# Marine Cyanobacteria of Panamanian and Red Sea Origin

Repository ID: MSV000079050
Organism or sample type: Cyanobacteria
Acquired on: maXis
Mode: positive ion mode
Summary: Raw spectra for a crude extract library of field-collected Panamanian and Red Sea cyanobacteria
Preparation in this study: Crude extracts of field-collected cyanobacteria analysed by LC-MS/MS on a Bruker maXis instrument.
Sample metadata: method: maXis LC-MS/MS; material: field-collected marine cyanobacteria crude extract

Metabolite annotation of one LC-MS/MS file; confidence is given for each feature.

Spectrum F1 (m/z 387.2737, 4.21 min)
{"peaks": [[205.131,999,"C10H18N2NaO+"],[206.133,147],[178.120,105,"C9H17NNaO+"]]}
Assignment: Composition C20H36N4NaO2+; not identified further. Estimated probability 0.98.

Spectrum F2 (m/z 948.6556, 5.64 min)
{"peaks": [[488.298,999],[412.284,474],[430.293,315],[931.623,231,"C52H87N2O12+ (NH3 lost)"],[466.317,211],[489.301,184],[413.288,131],[932.625,124,"C51H86N3O12+ (CH4 lost)"],[448.305,113],[431.298,109],[337.254,82,"C24H33O+"],[467.318,81],[483.340,73],[933.630,63]]}
Assignment: Composition C52H90N3O12+; not identified further. This ion alone may not settle the call. Estimated probability 0.97.

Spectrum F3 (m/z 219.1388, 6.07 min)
{"peaks": [[219.139,999,"precursor"],[163.076,158,"C10H11O2+ (C4H8 lost)"],[173.132,69,"C13H17+ (CH2O2 lost)"],[121.096,45],[143.085,43,"C11H11+ (C3H8O2 lost)"],[149.098,41,"C10H13O+ (C4H6O lost)"],[135.078,40],[98.977,39],[119.083,38],[131.087,38,"C10H11+ (C4H8O2 lost)"],[191.146,37],[158.108,37],[107.086,35,"C8H11+"],[196.087,33]]}
Assignment: Composition C14H19O2+; not identified further. Estimated probability 0.94.

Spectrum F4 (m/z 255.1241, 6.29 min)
{"peaks": [[209.118,999,"C12H17O3+ (CH2O2 lost)"],[237.111,743,"C13H17O4+ (H2O lost)"],[238.117,145],[111.044,138,"C6H7O2+"],[210.117,130],[191.104,127],[237.185,123],[153.055,100,"C8H9O3+"],[197.147,91],[217.205,88],[181.120,80],[174.015,73],[163.036,72],[199.097,72,"C10H15O4+ (C3H4O lost)"]]}
Assignment: C13H19O5+; most likely C13H18O5 as [M+H]+. No structure assigned. Estimated probability 0.91.
Ranked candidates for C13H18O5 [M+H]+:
  25% CC(=O)C(CC(=O)O)C1=C(O)CC(C)(C)CC1=O
  22% CC1(C)CC(=O)C(=C(O)CCCC(=O)O)C(=O)C1
  9% CC1(C)CC2(C)CC(=O)C1C(C(=O)O)C2C(=O)O
  44% not listed

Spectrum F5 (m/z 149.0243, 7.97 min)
{"peaks": [[149.024,999,"precursor"],[121.029,172,"C7H5O2+ (CO lost)"],[120.963,50],[128.019,47],[105.036,41],[123.960,40],[93.034,37,"C6H5O+ (C2O2 lost)"]]}
Assignment: Composition C8H5O3+; not identified further. Estimated probability 1.00.

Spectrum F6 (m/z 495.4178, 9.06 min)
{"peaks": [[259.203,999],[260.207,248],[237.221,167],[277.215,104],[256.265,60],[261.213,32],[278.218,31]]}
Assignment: Composition C32H56NaO2+; not identified further. Estimated probability 0.98.

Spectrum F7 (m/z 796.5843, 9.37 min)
{"peaks": [[184.074,999],[796.589,243,"precursor"],[778.577,172,"C45H81NO7P+ (H2O lost)"],[124.999,163,"C2H6O4P+"],[609.523,112],[466.276,99],[185.077,89],[642.419,89,"C34H61NO8P+"],[493.388,86,"C30H53O5+"],[493.516,83],[549.471,77],[416.264,74],[201.163,71,"C15H21+"],[337.096,71]]}
Assignment: C45H83NO8P+; most likely C45H82NO8P as [M+H]+. No structure assigned. Likely class: Glycerophospholipids. Estimated probability 0.99.

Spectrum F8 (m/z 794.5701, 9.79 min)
{"peaks": [[184.074,999,"C5H15NO4P+"],[794.567,382,"precursor"],[125.001,147,"C2H6O4P+"],[778.563,78],[790.488,69],[186.078,50],[99.074,46],[635.276,46],[791.662,42],[373.279,41],[169.105,40],[218.123,40],[792.672,40],[104.104,39]]}
Assignment: C45H81NO8P+; most likely C45H80NO8P as [M+H]+. No structure assigned. Likely class: Glycerophospholipids. Estimated probability 1.00.

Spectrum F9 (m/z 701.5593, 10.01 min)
{"peaks": [[184.074,999],[701.557,210,"precursor"],[185.078,101],[698.564,99],[337.096,79],[104.112,57],[219.061,57],[532.712,57],[204.997,56],[153.098,53],[186.076,53],[125.000,52],[185.129,52,"C9H17N2O2+"],[302.146,52]]}
Assignment: Lipid SM 34:2;O2 (C39H77N2O6P, [M+H]+); chains and positions are not fixed. Estimated probability 0.94.

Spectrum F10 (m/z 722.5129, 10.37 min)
{"peaks": [[184.073,999,"C5H15NO4P+"],[364.260,528],[722.512,373,"precursor"],[359.257,283,"C23H35O3+"],[581.486,175],[482.272,110,"C25H41NO6P+"],[582.495,109],[583.506,101],[155.005,95],[145.101,92,"C11H13+"],[719.576,88],[185.078,82],[197.118,81,"C11H17O3+"],[360.260,81]]}
Assignment: Composition C41H73NO7P+; not identified further. Likely class: Glycerophospholipids. Estimated probability 1.00.

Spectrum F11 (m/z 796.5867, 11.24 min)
{"peaks": [[184.074,999],[796.583,395,"precursor"],[794.574,137],[793.580,124],[641.423,90,"C35H62O8P+"],[792.565,83],[793.535,79],[185.079,77],[227.205,64],[175.121,50],[297.175,48],[425.206,46],[305.148,45],[467.299,45]]}
Assignment: Tentative composition C45H83NO8P+.
